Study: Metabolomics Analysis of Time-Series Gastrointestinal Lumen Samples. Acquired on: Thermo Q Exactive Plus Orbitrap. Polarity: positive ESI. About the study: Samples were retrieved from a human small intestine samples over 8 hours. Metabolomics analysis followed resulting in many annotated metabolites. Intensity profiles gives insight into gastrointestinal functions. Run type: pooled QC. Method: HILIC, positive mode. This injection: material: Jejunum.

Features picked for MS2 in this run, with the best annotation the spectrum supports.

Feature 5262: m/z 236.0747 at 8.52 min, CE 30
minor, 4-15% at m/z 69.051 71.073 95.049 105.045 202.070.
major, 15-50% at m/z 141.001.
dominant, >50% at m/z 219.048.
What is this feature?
[M+NH4]+ of C12H10O2S: Diphenylsulfone, O=S(=O)(c1ccccc1)c1ccccc1. Class: Benzene and substituted derivatives.
Candidates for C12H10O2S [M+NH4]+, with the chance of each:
Diphenylsulfone, O=S(=O)(c1ccccc1)c1ccccc1: 0.94
none of these: 0.06
Peak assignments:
219.048: C12H11O2S+
141.001: C6H5O2S+ (piece *S(=O)(=O)c1ccccc1)
95.049: C6H7O+

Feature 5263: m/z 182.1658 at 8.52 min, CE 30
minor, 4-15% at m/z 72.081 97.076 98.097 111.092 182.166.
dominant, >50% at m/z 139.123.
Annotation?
C10H20N3+; most likely C10H19N3 as [M+H]+. No structure assigned.
Peak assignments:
182.166: precursor
139.123: C8H15N2+
111.092: C6H11N2+
98.097: C6H12N+
97.076: C5H9N2+
72.081: C4H10N+

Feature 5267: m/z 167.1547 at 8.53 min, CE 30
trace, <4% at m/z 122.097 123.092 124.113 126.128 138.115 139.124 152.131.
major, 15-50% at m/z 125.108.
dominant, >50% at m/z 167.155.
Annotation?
Composition C10H19N2+; not identified further.
Peak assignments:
167.155: precursor
139.124: C8H15N2+
126.128: C8H16N+
125.108: C7H13N2+
124.113: C8H14N+
123.092: C7H11N2+
122.097: C8H12N+

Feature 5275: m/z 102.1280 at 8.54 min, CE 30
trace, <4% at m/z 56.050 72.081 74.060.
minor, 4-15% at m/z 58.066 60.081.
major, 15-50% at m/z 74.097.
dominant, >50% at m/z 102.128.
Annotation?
Composition C6H16N+; not identified further. Class: Organonitrogen compounds.
Peak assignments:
102.128: precursor
74.097: C4H12N+
72.081: C4H10N+
60.081: C3H10N+
58.066: C3H8N+

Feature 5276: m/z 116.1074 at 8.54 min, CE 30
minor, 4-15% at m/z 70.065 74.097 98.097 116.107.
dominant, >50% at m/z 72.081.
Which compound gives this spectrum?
Composition C6H14NO+; not identified further.
Peak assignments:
116.107: precursor
98.097: C6H12N+
74.097: C4H12N+
72.081: C4H10N+
70.065: C4H8N+

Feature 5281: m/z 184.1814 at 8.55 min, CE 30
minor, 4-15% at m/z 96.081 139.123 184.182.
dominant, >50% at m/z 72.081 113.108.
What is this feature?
Composition C10H22N3+; not identified further.
Peak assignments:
184.182: precursor
139.123: C8H15N2+
113.108: C6H13N2+
96.081: C6H10N+
72.081: C4H10N+

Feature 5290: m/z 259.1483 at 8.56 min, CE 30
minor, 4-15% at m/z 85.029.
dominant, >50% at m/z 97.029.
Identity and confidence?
Not annotated.

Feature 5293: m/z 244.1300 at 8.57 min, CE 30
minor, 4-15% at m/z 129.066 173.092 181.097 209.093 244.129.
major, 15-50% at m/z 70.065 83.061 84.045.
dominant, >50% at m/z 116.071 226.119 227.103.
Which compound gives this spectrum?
Composition C10H18N3O4+; not identified further. Class: Carboxylic acids and derivatives.
Peak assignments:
244.129: precursor
227.103: C10H15N2O4+
226.119: C10H16N3O3+
209.093: C10H13N2O3+
181.097: C9H13N2O2+
173.092: C7H13N2O3+
129.066: C5H9N2O2+
116.071: C5H10NO2+
84.045: C4H6NO+
83.061: C4H7N2+
70.065: C4H8N+

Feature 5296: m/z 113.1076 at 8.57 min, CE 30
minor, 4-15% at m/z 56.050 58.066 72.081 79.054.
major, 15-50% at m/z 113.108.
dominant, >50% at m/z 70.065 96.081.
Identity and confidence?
Composition C6H13N2+; not identified further.
Peak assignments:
113.108: precursor
96.081: C6H10N+
72.081: C4H10N+
70.065: C4H8N+
58.066: C3H8N+
56.050: C3H6N+

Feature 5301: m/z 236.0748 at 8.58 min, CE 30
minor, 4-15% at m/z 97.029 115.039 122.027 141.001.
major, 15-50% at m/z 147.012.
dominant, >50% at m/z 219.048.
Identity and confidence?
[M+NH4]+ of C12H10O2S: Diphenylsulfone, O=S(=O)(c1ccccc1)c1ccccc1.
Candidates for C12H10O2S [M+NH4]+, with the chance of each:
Diphenylsulfone, O=S(=O)(c1ccccc1)c1ccccc1: 0.92
none of these: 0.08
Peak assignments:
219.048: C12H11O2S+
141.001: C6H5O2S+ (piece *S(=O)(=O)c1ccccc1)
97.029: C5H5O2+

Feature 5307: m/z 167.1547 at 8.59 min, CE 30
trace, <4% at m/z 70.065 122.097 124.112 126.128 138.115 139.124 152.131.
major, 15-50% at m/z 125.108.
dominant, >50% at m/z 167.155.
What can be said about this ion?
Composition C10H19N2+; not identified further.
Peak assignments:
167.155: precursor
139.124: C8H15N2+
126.128: C8H16N+
125.108: C7H13N2+
124.112: C8H14N+
122.097: C8H12N+
70.065: C4H8N+

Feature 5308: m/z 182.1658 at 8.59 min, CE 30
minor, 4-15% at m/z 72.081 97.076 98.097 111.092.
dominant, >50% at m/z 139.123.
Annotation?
C10H20N3+; most likely C10H19N3 as [M+H]+. No structure assigned.
Peak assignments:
139.123: C8H15N2+
111.092: C6H11N2+
98.097: C6H12N+
97.076: C5H9N2+
72.081: C4H10N+

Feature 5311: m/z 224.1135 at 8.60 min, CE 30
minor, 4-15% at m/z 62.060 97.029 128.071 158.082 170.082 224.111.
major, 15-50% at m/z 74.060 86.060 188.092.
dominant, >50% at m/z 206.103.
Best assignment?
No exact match. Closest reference: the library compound, CC(NC(C=O)C(O)C(O)C(O)CO)C(O)O ([M+H]+ 254.1234), shifted by -30.0106 (-CH2O). That gives C8H17NO6 ([M+H]+). Treat the relationship as a lead only.
Peak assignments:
224.111: precursor
206.103: C8H16NO5+
188.092: C8H14NO4+
170.082: C8H12NO3+
158.082: C7H12NO3+
128.071: C6H10NO2+
97.029: C5H5O2+
86.060: C4H8NO+
74.060: C3H8NO+
62.060: C2H8NO+

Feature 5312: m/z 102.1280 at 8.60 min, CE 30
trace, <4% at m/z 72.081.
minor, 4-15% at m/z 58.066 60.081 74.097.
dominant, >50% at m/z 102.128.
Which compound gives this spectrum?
C6H16N+; most likely C6H15N as [M+H]+. No structure assigned. Class: Organonitrogen compounds.
Candidates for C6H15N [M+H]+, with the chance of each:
Dipropylamine, CCCNCCC: 0.39
Triethylamine, CCN(CC)CC: 0.07
none of these: 0.54
Peak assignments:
102.128: precursor
74.097: C4H12N+
72.081: C4H10N+
60.081: C3H10N+
58.066: C3H8N+

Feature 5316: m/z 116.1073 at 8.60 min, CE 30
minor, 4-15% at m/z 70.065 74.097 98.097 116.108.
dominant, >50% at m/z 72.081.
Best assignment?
Composition C6H14NO+; not identified further.
Peak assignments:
116.108: precursor
98.097: C6H12N+
74.097: C4H12N+
72.081: C4H10N+
70.065: C4H8N+

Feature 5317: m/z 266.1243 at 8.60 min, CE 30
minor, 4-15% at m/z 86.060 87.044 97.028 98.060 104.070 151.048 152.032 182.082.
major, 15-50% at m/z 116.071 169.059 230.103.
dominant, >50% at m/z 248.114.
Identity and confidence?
C10H20NO7+; most likely C10H19NO7 as [M+H]+. No structure assigned. Class: Carboxylic acids and derivatives.
Candidates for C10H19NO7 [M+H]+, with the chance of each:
1-[(3-carboxypropyl)amino]-1-deoxy-fructofuranose, O=C(O)CCCNCC1(O)OC(CO)C(O)C1O: 0.30
O=C(O)CCCNCC1(O)OCC(O)C(O)C1O: 0.09
O=C(O)CCCNC1C(O)OC(CO)C(O)C1O: 0.06
O=C(O)CCCNCC(=O)C(O)C(O)C(O)CO: 0.04
O=C(O)CCCNCC1OC(O)(CO)C(O)C1O: 0.03
none of these: 0.48
Peak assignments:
248.114: C10H18NO6+
230.103: C10H16NO5+
182.082: C9H12NO3+
116.071: C5H10NO2+
104.070: C4H10NO2+
98.060: C5H8NO+
97.028: C5H5O2+
87.044: C4H7O2+
86.060: C4H8NO+

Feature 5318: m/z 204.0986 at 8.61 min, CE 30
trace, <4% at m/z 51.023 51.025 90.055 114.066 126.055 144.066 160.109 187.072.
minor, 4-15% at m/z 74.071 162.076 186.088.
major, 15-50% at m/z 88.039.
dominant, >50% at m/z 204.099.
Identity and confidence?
C7H14N3O4+; most likely C7H13N3O4 as [M+H]+. No structure assigned. Class: Carboxylic acids and derivatives.
Candidates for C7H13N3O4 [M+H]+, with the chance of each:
CN(C(=N)N)C(CCC(=O)O)C(=O)O (in silico): 0.18
none of these: 0.82
Peak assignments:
204.099: precursor
187.072: C7H11N2O4+
186.088: C7H12N3O3+
162.076: C6H12NO4+
160.109: C6H14N3O2+
144.066: C6H10NO3+
126.055: C6H8NO2+
114.066: C4H8N3O+
90.055: C3H8NO2+
88.039: C3H6NO2+
51.023: C4H3+

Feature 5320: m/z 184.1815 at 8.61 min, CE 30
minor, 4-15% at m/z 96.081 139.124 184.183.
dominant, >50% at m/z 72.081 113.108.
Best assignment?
Composition C10H22N3+; not identified further.
Peak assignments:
184.183: precursor
139.124: C8H15N2+
113.108: C6H13N2+
96.081: C6H10N+
72.081: C4H10N+

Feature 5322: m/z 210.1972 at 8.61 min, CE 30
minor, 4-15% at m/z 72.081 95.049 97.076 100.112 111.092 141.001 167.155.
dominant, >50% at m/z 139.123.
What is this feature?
Composition C12H24N3+; not identified further.
Peak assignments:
167.155: C10H19N2+
139.123: C8H15N2+
111.092: C6H11N2+
100.112: C6H14N+
97.076: C5H9N2+
72.081: C4H10N+

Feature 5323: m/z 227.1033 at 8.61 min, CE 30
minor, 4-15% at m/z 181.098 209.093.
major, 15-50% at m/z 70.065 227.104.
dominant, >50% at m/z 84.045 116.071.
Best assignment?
C10H14N2O4, seen as [M+H]+. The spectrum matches PyroGlu-Pro, O=C1CCC(C(=O)N2CCCC2C(=O)O)N1 (MSI level 2). Class: Organic acids and derivatives > Carboxylic acids and derivatives.
Peak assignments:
227.104: precursor
209.093: C10H13N2O3+
181.098: C9H13N2O2+
116.071: C5H10NO2+
84.045: C4H6NO+ (piece *C1CCC(=O)N1)
70.065: C4H8N+ pyrrolinium (proline/pyrrolidine immonium)
